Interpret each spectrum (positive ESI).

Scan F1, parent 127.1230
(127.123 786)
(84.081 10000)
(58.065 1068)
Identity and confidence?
Fragment formulas: 84.081 C5H10N+, 58.065 C3H8N+. Ion formula C7H15N2+; adduct and structure open. Confidence 1.00. Elutes at 346 s. Energy setting: 57.

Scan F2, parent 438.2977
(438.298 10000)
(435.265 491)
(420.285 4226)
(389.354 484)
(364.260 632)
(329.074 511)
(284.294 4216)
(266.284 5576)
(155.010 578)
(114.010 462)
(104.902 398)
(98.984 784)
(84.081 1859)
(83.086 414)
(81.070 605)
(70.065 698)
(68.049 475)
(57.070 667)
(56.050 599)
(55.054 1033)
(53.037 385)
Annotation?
Main product ions: 284.294 C18H38NO+, 266.284 C18H36N+, 84.081 C5H10N+, 55.054 C4H7+. C21H45NO6P+; most likely C21H44NO6P as [M+H]+. No structure assigned. Likely class: Glycerophospholipids. Confidence 0.95. Elutes at 337 s. Energy setting: 57.
Chance of each structure for C21H44NO6P [M+H]+: CCCCCCCCCCCCCCC=CNCCOP(=O)(O)OCC(O)CO (in silico) 6% | CCCCCCCCCCCCCCC=COCC(CO)OP(=O)(O)OCCN 5% | not listed 89%

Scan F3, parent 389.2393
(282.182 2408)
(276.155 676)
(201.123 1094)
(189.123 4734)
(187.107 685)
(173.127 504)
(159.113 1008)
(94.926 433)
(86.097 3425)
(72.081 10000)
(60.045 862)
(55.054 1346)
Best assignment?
Fragments: 189.123 C8H17N2O3+, 86.097 C5H12N+, 72.081 C4H10N+, 55.054 C4H7+. C17H33N4O6+; most likely C17H32N4O6 as [M+H]+. No structure assigned. Likely class: Polypeptides. Confidence 0.99. Elutes at 349 s. Energy setting: 57.
Chance of each structure for C17H32N4O6 [M+H]+: CC(C)CC(N)C(=O)NC(CO)C(=O)NC(C(=O)NC(C)C(=O)O)C(C)C (in silico) 13% | not listed 87%

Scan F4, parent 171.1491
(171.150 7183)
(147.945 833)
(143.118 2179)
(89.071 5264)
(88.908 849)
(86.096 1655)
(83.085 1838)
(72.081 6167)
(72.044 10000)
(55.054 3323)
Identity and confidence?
Peaks explained: 143.118 C7H15N2O+, 89.071 C3H9N2O+, 83.085 C6H11+, 72.081 C4H10N+, 72.044 C3H6NO+, 55.054 C4H7+. C9H19N2O+; most likely C9H18N2O as [M+H]+. No structure assigned. Confidence 0.97. Elutes at 342 s. Energy setting: 57.
Chance of each structure for C9H18N2O [M+H]+: 3-Cyclohexyl-1,1-dimethylurea, CN(C)C(=O)NC1CCCCC1 17% | not listed 83%

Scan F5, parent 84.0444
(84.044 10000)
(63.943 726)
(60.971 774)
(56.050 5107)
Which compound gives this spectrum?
Ion formula C4H6NO+; adduct and structure open. May be an in-source fragment. Confidence 0.97. Elutes at 360 s. Energy setting: 57.

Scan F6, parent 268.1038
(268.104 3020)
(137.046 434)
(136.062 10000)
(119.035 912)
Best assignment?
Fragments: 136.062 C5H6N5+, 119.035 C5H3N4+. [M+H]+ of Adenosine (C10H13N5O4); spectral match. Nc1ncnc2c1ncn2C1OC(CO)C(O)C1O Regioisomers cannot be ruled out by MS2. Belongs to Nucleosides, nucleotides, and analogues / Purine nucleosides. Elutes at 297 s. Energy setting: 57.

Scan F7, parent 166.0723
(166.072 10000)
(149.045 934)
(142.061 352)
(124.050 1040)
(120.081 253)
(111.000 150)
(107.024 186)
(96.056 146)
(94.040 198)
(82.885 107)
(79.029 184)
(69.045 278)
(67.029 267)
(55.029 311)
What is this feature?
Main product ions: 149.045 C6H5N4O+, 124.050 C5H6N3O+. 7-MeG, C6H7N5O, [M+H]+, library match (level 2). SMILES Cn1cnc2[nH]c(=N)nc(O)c21. Elutes at 325 s. Energy setting: 57.

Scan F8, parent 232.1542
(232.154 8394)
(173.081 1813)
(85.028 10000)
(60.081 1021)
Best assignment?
Peaks explained: 173.081 C8H13O4+, 85.028 C4H5O2+, 60.081 C3H10N+. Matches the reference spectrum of CAR 4:0: C11H22NO4, ion [M]+. Branching and the place of the chain on the backbone are not determined. Compound class: acylcarnitine. Elutes at 342 s. Energy setting: 57.

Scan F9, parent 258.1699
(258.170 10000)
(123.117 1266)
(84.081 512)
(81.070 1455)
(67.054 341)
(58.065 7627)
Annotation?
Fragments: 123.117 C9H15+, 84.081 C5H10N+, 81.070 C6H9+, 67.054 C5H7+, 58.065 C3H8N+. Ion formula C13H24NO4+; adduct and structure open. Confidence 1.00. Elutes at 323 s. Energy setting: 57.

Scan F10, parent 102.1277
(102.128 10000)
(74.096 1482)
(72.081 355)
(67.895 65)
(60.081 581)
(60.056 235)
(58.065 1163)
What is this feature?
Main product ions: 74.096 C4H12N+, 72.081 C4H10N+, 60.081 C3H10N+, 58.065 C3H8N+. Ion formula C6H16N+; adduct and structure open. Likely class: Organonitrogen compounds. Confidence 1.00. Elutes at 297 s. Energy setting: 57.

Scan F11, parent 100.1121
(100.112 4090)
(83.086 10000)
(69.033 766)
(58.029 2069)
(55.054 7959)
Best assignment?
The precursor loses H3N (ammonia) to 83.086. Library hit: Cyclohexylamine; C6H13N; [M+H]+; NC1CCCCC1. A positional isomer or stereoisomer could give the same spectrum. Elutes at 302 s. Energy setting: 57.

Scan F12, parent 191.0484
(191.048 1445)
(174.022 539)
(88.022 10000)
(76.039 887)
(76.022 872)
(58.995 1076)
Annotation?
Fragment formulas: 88.022 C3H6NS+, 76.039 C2H6NO2+, 76.022 C2H6NS+, 58.995 C2H3S+. C6H11N2O3S+; most likely C6H10N2O3S as [M+H]+. No structure assigned. Likely class: Carboxylic acids and derivatives. Confidence 1.00. Elutes at 324 s. Energy setting: 57.
Chance of each structure for C6H10N2O3S [M+H]+: 2-[[(4R)-1,3-thiazolidine-4-carbonyl]amino]acetic acid, O=C(O)CNC(=O)C1CSCN1 (in silico) 19% | not listed 81%

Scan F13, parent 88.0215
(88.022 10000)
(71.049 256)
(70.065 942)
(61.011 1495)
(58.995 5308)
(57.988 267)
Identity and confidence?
Fragments: 61.011 C2H5S+, 58.995 C2H3S+. Ion formula C3H6NS+; adduct and structure open. May be an in-source fragment. Confidence 1.00. Elutes at 325 s. Energy setting: 57.

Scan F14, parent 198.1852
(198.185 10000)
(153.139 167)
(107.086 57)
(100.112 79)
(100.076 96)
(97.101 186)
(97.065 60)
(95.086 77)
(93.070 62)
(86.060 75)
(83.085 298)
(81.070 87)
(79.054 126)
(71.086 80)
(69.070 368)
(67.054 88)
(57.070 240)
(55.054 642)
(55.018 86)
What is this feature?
Assigned ions: 97.101 C7H13+, 83.085 C6H11+, 79.054 C6H7+, 69.070 C5H9+, 57.070 C4H9+, 55.054 C4H7+. Ion formula C12H24NO+; adduct and structure open. Confidence 1.00. Elutes at 323 s. Energy setting: 57.
Chance of each structure: Azacyclotridecan-2-one, O=C1CCCCCCCCCCCN1 as [M+H]+ 45% | 5-aminododecanoic acid, CCCCCCCC(N)CCCC(=O)O as [M+H-H2O]+ 3% | not listed 52%

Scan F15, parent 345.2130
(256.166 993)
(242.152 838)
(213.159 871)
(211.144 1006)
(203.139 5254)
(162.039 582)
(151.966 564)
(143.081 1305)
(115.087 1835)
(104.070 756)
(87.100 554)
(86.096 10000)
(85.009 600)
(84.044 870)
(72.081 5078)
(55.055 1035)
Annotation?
Fragments: 203.139 C9H19N2O3+, 86.096 C5H12N+, 72.081 C4H10N+. C15H29N4O5+; most likely C15H28N4O5 as [M+H]+. No structure assigned. Likely class: Polypeptides. Confidence 0.95. Elutes at 349 s. Energy setting: 57.
Chance of each structure for C15H28N4O5 [M+H]+: CC(C)CC(NC(=O)C(C)NC(=O)C(C)N)C(=O)NC(C)C(=O)O (in silico) 13% | CCC(C)C(NC(=O)C(C)NC(=O)C(C)N)C(=O)NC(C)C(=O)O (in silico) 7% | not listed 80%

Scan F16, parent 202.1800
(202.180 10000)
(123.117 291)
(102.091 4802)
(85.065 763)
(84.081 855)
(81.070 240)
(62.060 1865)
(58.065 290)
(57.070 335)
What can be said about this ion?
Characteristic ions: 84.081 tetrahydropyridinium (piperidine type). Putatively 4-Hydroxy-1-(2-hydroxyethyl)-2,2,6,6-tetramethylpiperidine (C11H23NO2, [M+H]+): C(CO)N1C(C)(C)CC(O)CC1(C)C. Elutes at 326 s. Energy setting: 57.

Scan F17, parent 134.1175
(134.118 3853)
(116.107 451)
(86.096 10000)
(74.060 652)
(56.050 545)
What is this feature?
Assigned ions: 116.107 C6H14NO+, 86.096 C5H12N+, 74.060 C3H8NO+, 56.050 C3H6N+. Ion formula C6H16NO2+; adduct and structure open. Confidence 1.00. Elutes at 301 s. Energy setting: 57.

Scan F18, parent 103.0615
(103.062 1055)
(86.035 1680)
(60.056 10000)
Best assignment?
C2H7N4O+; most likely C2H6N4O as [M+H]+. No structure assigned. Confidence 0.98. Elutes at 348 s. Energy setting: 57.
Chance of each structure for C2H6N4O [M+H]+: Guanylurea, NC(=O)N=C(N)N 11% | not listed 89%

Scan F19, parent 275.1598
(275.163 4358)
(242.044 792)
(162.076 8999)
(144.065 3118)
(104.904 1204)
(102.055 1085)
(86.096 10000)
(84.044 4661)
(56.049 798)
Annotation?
Fragment formulas: 162.076 C6H12NO4+, 144.065 C6H10NO3+, 86.096 C5H12N+, 84.044 C4H6NO+. C12H23N2O5+; most likely C12H22N2O5 as [M+H]+. No structure assigned. Likely class: Carboxylic acids and derivatives. Confidence 0.99. Elutes at 357 s. Energy setting: 57.
Chance of each structure for C12H22N2O5 [M+H]+: COC(=O)C(CCC(=O)O)NC(=O)C(N)CC(C)C (in silico) 11% | not listed 89%

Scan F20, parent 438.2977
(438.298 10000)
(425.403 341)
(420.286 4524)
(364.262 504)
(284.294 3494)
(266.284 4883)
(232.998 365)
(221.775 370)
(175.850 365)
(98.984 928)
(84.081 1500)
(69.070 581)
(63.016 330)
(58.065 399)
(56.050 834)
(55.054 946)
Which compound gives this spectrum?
Peaks explained: 420.286 C21H43NO5P+, 266.284 C18H36N+. C21H44NO6P, [M+H]+: LPE O-16:1 or an isomer (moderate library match). Double-bond position and branching are not determined. (ether lysophosphatidylethanolamine). Elutes at 317 s. Energy setting: 57.

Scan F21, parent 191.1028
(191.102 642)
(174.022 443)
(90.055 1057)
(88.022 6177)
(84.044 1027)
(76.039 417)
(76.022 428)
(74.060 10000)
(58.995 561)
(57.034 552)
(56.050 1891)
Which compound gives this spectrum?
Assigned ions: 90.055 C3H8NO2+, 84.044 C4H6NO+, 74.060 C3H8NO+, 56.050 C3H6N+. C7H15N2O4+; most likely C7H14N2O4 as [M+H]+. No structure assigned. Confidence 0.99. Elutes at 352 s. Energy setting: 57.
Chance of each structure for C7H14N2O4 [M+H]+: H-thr-ala-oh, CC(NC(=O)C(N)C(C)O)C(=O)O 11% | not listed 89%

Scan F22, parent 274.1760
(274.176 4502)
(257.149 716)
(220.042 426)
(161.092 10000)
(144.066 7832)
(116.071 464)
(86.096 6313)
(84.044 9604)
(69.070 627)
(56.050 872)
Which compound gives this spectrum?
Main product ions: 257.149 C12H21N2O4+, 161.092 C6H13N2O3+, 144.066 C6H10NO3+, 86.096 C5H12N+, 84.044 C4H6NO+, 56.050 C3H6N+. C12H24N3O4+; most likely C12H23N3O4 as [M+H]+. No structure assigned. Likely class: Carboxylic acids and derivatives. Confidence 0.99. Elutes at 350 s. Energy setting: 57.
Chance of each structure for C12H23N3O4 [M+H]+: COC(=O)C(CCC(N)=O)NC(=O)C(N)CC(C)C (in silico) 13% | CCC(C)C(N)C(=O)NC(CCC(N)=O)C(=O)OC (in silico) 5% | not listed 82%

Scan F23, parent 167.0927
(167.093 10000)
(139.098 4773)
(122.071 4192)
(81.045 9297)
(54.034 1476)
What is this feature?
Fragments: 139.098 C6H11N4+, 122.071 C6H8N3+, 81.045 C4H5N2+, 54.034 C3H4N+. Ion formula C7H11N4O+; adduct and structure open. Likely class: Diazines. Confidence 0.99. Elutes at 298 s. Energy setting: 57.

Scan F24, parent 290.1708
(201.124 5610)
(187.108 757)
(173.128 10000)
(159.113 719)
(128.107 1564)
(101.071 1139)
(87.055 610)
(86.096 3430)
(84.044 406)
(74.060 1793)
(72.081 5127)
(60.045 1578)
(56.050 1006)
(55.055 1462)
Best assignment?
Main product ions: 201.124 C9H17N2O3+, 173.128 C8H17N2O2+, 72.081 C4H10N+. C12H24N3O5+; most likely C12H23N3O5 as [M+H]+. No structure assigned. Confidence 0.98. Elutes at 347 s. Energy setting: 57.
Chance of each structure for C12H23N3O5 [M+H]+: Ser-Ile-Ala, CCC(C)C(NC(=O)C(N)CO)C(=O)NC(C)C(=O)O 7% | Leu-Ser-Ala, CC(C)CC(N)C(=O)NC(CO)C(=O)NC(C)C(=O)O 5% | Ser-Leu-Ala, CC(C)CC(NC(=O)C(N)CO)C(=O)NC(C)C(=O)O 5% | not listed 83%

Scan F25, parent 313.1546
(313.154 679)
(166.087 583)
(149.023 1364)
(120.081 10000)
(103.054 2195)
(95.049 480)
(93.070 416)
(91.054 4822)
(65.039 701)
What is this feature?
Diagnostic: 120.081 phenylalanine immonium, 91.054 benzyl/tropylium. Tentative: Phe-Phe (C18H20N2O3, [M+H]+), NC(Cc1ccccc1)C(=O)NC(Cc1ccccc1)C(=O)O, or a close isomer. Elutes at 347 s. Energy setting: 57.

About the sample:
Organism: Homo sapiens; Rickettsia parkeri
Mass spectrometer: Thermo Q Exactive HF hybrid Orbitrap
Study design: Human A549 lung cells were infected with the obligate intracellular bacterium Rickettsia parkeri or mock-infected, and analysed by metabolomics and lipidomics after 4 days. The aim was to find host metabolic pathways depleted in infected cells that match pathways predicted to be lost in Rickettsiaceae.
Strain: A549
Time: 4 days
Treatment: Rickettsia parkeri infection
Material: A549 cells
Run details: genotype: Rickettsia parkeri & human
Project: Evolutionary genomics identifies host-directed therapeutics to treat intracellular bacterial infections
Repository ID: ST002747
